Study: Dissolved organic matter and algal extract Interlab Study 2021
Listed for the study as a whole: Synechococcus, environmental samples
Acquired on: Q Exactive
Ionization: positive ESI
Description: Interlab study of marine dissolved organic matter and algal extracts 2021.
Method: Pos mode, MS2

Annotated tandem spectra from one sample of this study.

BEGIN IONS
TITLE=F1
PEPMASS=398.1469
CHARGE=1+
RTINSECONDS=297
69.035 69 C4H5O+
81.071 59 C6H9+
83.050 76 C5H7O+
93.071 60 C7H9+
95.050 68 C6H7O+
109.066 100 C7H9O+
113.061 70 C6H9O2+
137.061 60 C8H9O2+
145.102 59 C11H13+
149.060 58 C9H9O2+
173.097 67 C12H13O+
175.076 81 C11H11O2+
177.092 60 C11H13O2+
189.092 82 C12H13O2+
227.107 82 C15H15O2+
231.103 70 C14H15O3+
317.141 79
335.113 63 C17H19O7+ loss of CH5NO2
335.152 59
363.146 99
380.131 91
381.155 60
END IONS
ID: Ion formula C18H24NO9+; adduct and structure open.

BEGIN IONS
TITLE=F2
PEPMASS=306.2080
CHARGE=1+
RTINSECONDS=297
85.066 7 C5H9O+
109.066 7 C7H9O+
131.086 6 C10H11+
145.102 8 C11H13+
149.061 36 C9H9O2+
157.102 7 C12H13+
159.081 7 C11H11O+
164.071 9 C9H10NO2+
166.087 13 C9H12NO2+
173.097 8 C12H13O+
187.113 7 C13H15O+
201.091 9
206.119 36 C12H16NO2+
215.108 9
218.118 8 C13H16NO2+ loss of C5H12O
243.100 7
261.116 9
275.141 7
278.140 11
288.127 9
289.115 11
306.208 100 precursor
END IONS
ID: Ion formula C18H28NO3+; adduct and structure open.

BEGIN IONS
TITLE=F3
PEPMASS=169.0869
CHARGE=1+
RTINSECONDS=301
67.055 7 C5H7+
69.035 29 C4H5O+
69.071 7 C5H9+
79.055 8 C6H7+ loss of C3H6O3
81.071 34 C6H9+ loss of C3H4O3
85.066 11 C5H9O+ loss of C4H4O2
95.050 8 C6H7O+ loss of C3H6O2
95.087 20 C7H11+ loss of C2H2O3
99.081 18 C6H11O+ loss of C3H2O2
107.086 6 C8H11+ loss of CH2O3
109.066 93 C7H9O+ loss of C2H4O2
109.102 6
110.061 5
111.045 100 C6H7O2+ loss of C3H6O
123.081 77
124.085 6
125.097 6 C8H13O+ loss of CO2
127.076 68 C7H11O2+ loss of C2H2O
141.092 9 C8H13O2+ loss of CO
146.962 5
151.076 27 C9H11O2+ loss of H2O
169.087 67 precursor
END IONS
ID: Ion formula C9H13O3+; adduct and structure open.
Candidates for C9H12O3 [M+H]+, with the chance of each: 3-methyl-2-(3-oxobutyl)-2H-furan-5-one, CC(=O)CCC1OC(=O)C=C1C 0.05; Epoxyoxophorone, CC1(C)CC(=O)C2OC2(C)C1=O 0.04; 2-(3-oxobutyl)cyclopentane-1,3-dione, CC(=O)CCC1C(=O)CCC1=O 0.03; CC(=O)CCC1=C(C)COC1=O (in silico) 0.03; not listed 0.85

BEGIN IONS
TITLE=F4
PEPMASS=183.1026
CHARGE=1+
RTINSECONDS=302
67.055 8 C5H7+
81.071 10 C6H9+
93.071 11 C7H9+ loss of C3H6O3
95.050 7 C6H7O+ loss of C4H8O2
95.087 23 C7H11+ loss of C3H4O3
97.066 6 C6H9O+ loss of C4H6O2
99.045 14 C5H7O2+ loss of C5H8O
105.071 8 C8H9+ loss of C2H6O3
109.066 12 C7H9O+ loss of C3H6O2
109.102 20 C8H13+ loss of C2H2O3
113.965 9
119.086 17 C9H11+ loss of CH2O2 + H2O
121.102 27
123.045 6 C7H7O2+ loss of C3H8O
123.081 38
124.077 23
125.061 7 C7H9O2+ loss of C3H6O
131.975 9
137.097 25 C9H13O+ loss of CH2O2
147.081 11 C10H11O+ loss of 2 H2O
165.092 25 C10H13O2+ loss of H2O
183.103 100 precursor
END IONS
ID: Ion formula C10H15O3+; adduct and structure open.

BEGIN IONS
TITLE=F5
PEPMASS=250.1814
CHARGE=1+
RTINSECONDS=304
57.035 5 C3H5O+
59.050 81 C3H7O+
105.071 5 C8H9+
109.066 5 C7H9O+
117.092 10 C6H13O2+
119.086 7 C9H11+
131.086 5 C10H11+
133.102 5
135.081 5
145.102 6 C11H13+
147.081 5 C10H11O+
149.097 5 C10H13O+
161.097 5 C11H13O+ loss of C4H11NO
163.076 5 C10H11O2+ loss of C5H13N
177.092 6 C11H13O2+ loss of C4H11N
191.070 7
191.107 6 C12H15O2+ loss of C3H9N
205.086 6
205.122 5
218.119 5
232.098 6
250.182 100 precursor
END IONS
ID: Ion formula C15H24NO2+; adduct and structure open.
